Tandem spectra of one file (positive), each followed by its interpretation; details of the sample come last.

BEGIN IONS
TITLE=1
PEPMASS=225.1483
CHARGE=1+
207.138 37 C13H19O2+
167.070 100 C9H11O3+
149.096 48 C10H13O+
139.075 32 C8H11O2+
125.060 73 C7H9O2+
123.080 83 C8H11O+
121.101 42 C9H13+
119.086 52 C9H11+
109.065 37 C7H9O+
99.044 96 C5H7O2+
END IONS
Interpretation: Composition C13H21O3+; not identified further. RT 150 s.

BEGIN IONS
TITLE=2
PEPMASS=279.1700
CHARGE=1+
279.169 2 C15H23N2O3+ precursor
219.057 3
204.043 2
166.086 6 C9H12NO2+
137.046 5
120.081 4 C8H10N+
99.044 2
87.100 6
86.097 100 C5H12N+
69.071 7 C5H9+
END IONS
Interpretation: Likely formula C15H22N2O3 ([M+H]+, ion C15H23N2O3+). RT 150 s.
Possible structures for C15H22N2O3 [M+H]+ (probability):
  0.21 H-Ile-Phe, CCC(C)C(N)C(=O)NC(Cc1ccccc1)C(=O)O
  0.08 H-Leu-Phe-OH, CC(C)CC(N)C(=O)NC(Cc1ccccc1)C(=O)O
  0.71 something else

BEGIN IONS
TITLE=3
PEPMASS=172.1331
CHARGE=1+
172.133 11 C9H18NO2+ precursor
155.106 17 C9H15O2+
154.122 28 C9H16NO+
137.096 9 C9H13O+
119.086 10 C9H11+
110.105 11
109.101 100 C8H13+
95.086 9 C7H11+
67.055 52 C5H7+
56.050 10
END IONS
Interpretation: Composition C9H18NO2+; not identified further. RT 152 s.

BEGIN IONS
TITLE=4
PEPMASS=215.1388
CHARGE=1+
173.136 4
172.133 38 C9H18NO2+
155.126 11
154.122 100 C9H16NO+
137.096 22 C9H13O+
119.086 5 C9H11+
109.101 24 C8H13+
69.070 7 C5H9+
67.055 8 C5H7+
56.050 14 C3H6N+
END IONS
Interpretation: Composition C10H19N2O3+; not identified further. RT 152 s.

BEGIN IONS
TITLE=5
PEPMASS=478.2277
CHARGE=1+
169.086 32 C9H13O3+
149.096 41 C10H13O+
133.050 52 C5H9O4+
115.039 87 C5H7O3+
107.049 100 C7H7O+
97.029 72 C5H5O2+
89.060 46 C4H9O2+
87.045 45 C4H7O2+
85.029 47 C4H5O2+
69.034 40 C4H5O+
END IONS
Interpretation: Composition C21H36NO11+; not identified further. RT 153 s.

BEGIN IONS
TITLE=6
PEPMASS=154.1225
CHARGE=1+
154.122 100 C9H16NO+ precursor
113.964 32
109.101 54 C8H13+
91.055 16 C7H7+
81.070 15 C6H9+
72.938 15
69.071 14 C5H9+
67.055 100 C5H7+
56.050 69 C3H6N+
55.055 15 C4H7+
END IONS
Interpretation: Composition C9H16NO+; not identified further. RT 154 s.

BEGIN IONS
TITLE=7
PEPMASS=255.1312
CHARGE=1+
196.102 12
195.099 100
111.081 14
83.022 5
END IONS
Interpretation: Not annotated. RT 154 s.

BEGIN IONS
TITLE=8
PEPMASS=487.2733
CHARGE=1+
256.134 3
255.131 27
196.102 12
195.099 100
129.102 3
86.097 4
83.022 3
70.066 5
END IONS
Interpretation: No confident match or formula. RT 154 s.

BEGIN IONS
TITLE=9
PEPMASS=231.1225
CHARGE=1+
231.122 36 C11H19O5+ precursor
213.112 34 C11H17O4+
175.096 53 C8H15O4+
157.086 38 C8H13O3+
121.101 15
111.081 47 C7H11O+
83.086 100 C6H11+
69.071 14 C5H9+
57.034 13
55.055 24 C4H7+
END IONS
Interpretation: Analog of Suberyl glycine (O=C(O)CCCCCCC(=O)NCC(=O)O); mass difference -0.9952, +CH -N. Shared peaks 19, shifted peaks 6. So [M+H]+ of C11H18O5. The formula is firmer than the structure. RT 155 s.

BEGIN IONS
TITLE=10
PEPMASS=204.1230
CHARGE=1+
173.059 20
169.122 23
158.117 52 C8H16NO2+
145.065 32
143.107 31 C8H15O2+
123.117 23
121.101 17
86.097 100 C5H12N+
81.070 14 C6H9+
60.045 15 C2H6NO+
END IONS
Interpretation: Composition C9H18NO4+; not identified further. Likely class: Carboxylic acids and derivatives. RT 156 s.

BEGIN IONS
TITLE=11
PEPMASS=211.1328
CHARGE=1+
193.122 35 C12H17O2+
175.112 33 C12H15O+
133.101 90 C10H13+
113.060 48 C6H9O2+
105.070 29 C8H9+
101.060 46 C5H9O2+
99.044 100 C5H7O2+
93.070 51 C7H9+
85.065 89 C5H9O+
55.055 27 C4H7+
END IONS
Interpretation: Composition C12H19O3+; not identified further. RT 158 s.

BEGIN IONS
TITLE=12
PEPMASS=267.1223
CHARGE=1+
267.120 10
250.115 21
249.147 11
249.112 100 C14H17O4+
231.138 9
187.075 13 C12H11O2+
161.096 6 C11H13O+
159.080 17 C11H11O+
131.086 11 C10H11+
99.044 7 C5H7O2+
END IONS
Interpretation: Likely formula C14H18O5 ([M+H]+, ion C14H19O5+). RT 159 s.

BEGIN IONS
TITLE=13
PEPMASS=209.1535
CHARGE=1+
209.153 27 C13H21O2+ precursor
153.091 55 C9H13O2+
151.112 68 C10H15O+
133.101 52 C10H13+
123.081 100 C8H11O+
107.086 26 C8H11+
99.081 40 C6H11O+
99.044 42 C5H7O2+
93.070 36 C7H9+
71.050 31 C4H7O+
END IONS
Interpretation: Composition C13H21O2+; not identified further. RT 160 s.

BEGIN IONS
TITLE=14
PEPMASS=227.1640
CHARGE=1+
209.153 45 C13H21O2+
191.143 23 C13H19O+
173.132 24 C13H17+
151.112 65 C10H15O+
133.101 44 C10H13+
123.081 100 C8H11O+
109.101 47 C8H13+
99.081 37
99.044 25 C5H7O2+
71.050 31 C4H7O+
END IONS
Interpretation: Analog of 7-methylidene-10-oxo-4-propan-2-ylundec-5-enoic acid (C=C(C=CC(CCC(=O)O)C(C)C)CCC(C)=O); mass difference -26.0157, -C2H2. 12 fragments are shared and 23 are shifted. Likely C13H22O3, observed as [M+H]+. Treat the relationship as a lead only. RT 161 s.

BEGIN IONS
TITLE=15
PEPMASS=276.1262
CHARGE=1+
276.126 18 C12H22NO4S+ precursor
241.143 21
181.086 30 C10H13O3+
153.091 8 C9H13O2+
143.107 20 C8H15O2+
126.099 8
125.096 77 C8H13O+
107.086 39 C8H11+
99.044 100 C5H7O2+
71.050 10 C4H7O+
END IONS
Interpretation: Composition C12H22NO4S+; not identified further. Likely class: Carboxylic acids and derivatives. RT 162 s.

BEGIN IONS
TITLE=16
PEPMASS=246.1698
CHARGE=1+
212.136 15
211.133 100 C12H19O3+
193.122 44 C12H17O2+
183.138 6 C11H19O2+
175.111 6 C12H15O+
165.127 13 C11H17O+
125.060 20 C7H9O2+
124.087 24
123.080 12 C8H11O+
95.086 21 C7H11+
END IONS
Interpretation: Likely formula C12H20O4 ([M+NH4]+, ion C12H24NO4+). RT 165 s.

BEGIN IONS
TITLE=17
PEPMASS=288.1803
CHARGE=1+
227.164 53 C13H23O3+
209.153 100 C13H21O2+
207.138 24 C13H19O2+
191.143 20 C13H19O+
151.112 22 C10H15O+
149.096 22 C10H13O+
123.080 34 C8H11O+
99.044 37 C5H7O2+
95.050 23 C6H7O+
59.050 26 C3H7O+
END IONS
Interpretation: Composition C14H26NO5+; not identified further. RT 166 s.

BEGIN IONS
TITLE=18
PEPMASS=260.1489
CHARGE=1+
243.122 26 C12H19O5+
225.112 25 C12H17O4+
207.138 14
207.101 56 C12H15O3+
183.101 22 C10H15O3+
179.106 27 C11H15O2+
161.096 11 C11H13O+
143.107 100 C8H15O2+
125.096 38 C8H13O+
107.086 13 C8H11+
END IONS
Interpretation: Composition C12H22NO5+; not identified further. RT 166 s.

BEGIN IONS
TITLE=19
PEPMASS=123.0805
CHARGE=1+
123.081 83 C8H11O+ precursor
100.025 14
95.086 39 C7H11+
88.024 39
82.066 25
81.070 21 C6H9+
79.018 100 C5H3O+
70.013 31
67.055 29 C5H7+
56.966 29
END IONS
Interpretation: Likely formula C8H10O ([M+H]+, ion C8H11O+). RT 167 s.

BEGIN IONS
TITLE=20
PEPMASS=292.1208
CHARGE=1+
292.121 17 C12H22NO5S+ precursor
274.110 21 C12H20NO4S+
203.073 50 C9H15O3S+
171.101 37 C9H15O3+
153.091 22 C9H13O2+
135.080 28 C9H11O+
122.027 100 C3H8NO2S+
107.086 26 C8H11+
99.081 27 C6H11O+
71.086 16 C5H11+
END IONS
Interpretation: Likely formula C12H21NO5S ([M+H]+, ion C12H22NO5S+). RT 167 s.

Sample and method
Organism or sample type: Homo sapiens
Instrument: Q Exactive
Study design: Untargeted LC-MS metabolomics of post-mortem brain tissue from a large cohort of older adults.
Material: brain tissue
Study: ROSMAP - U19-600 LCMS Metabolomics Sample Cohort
Keywords: brain
Repository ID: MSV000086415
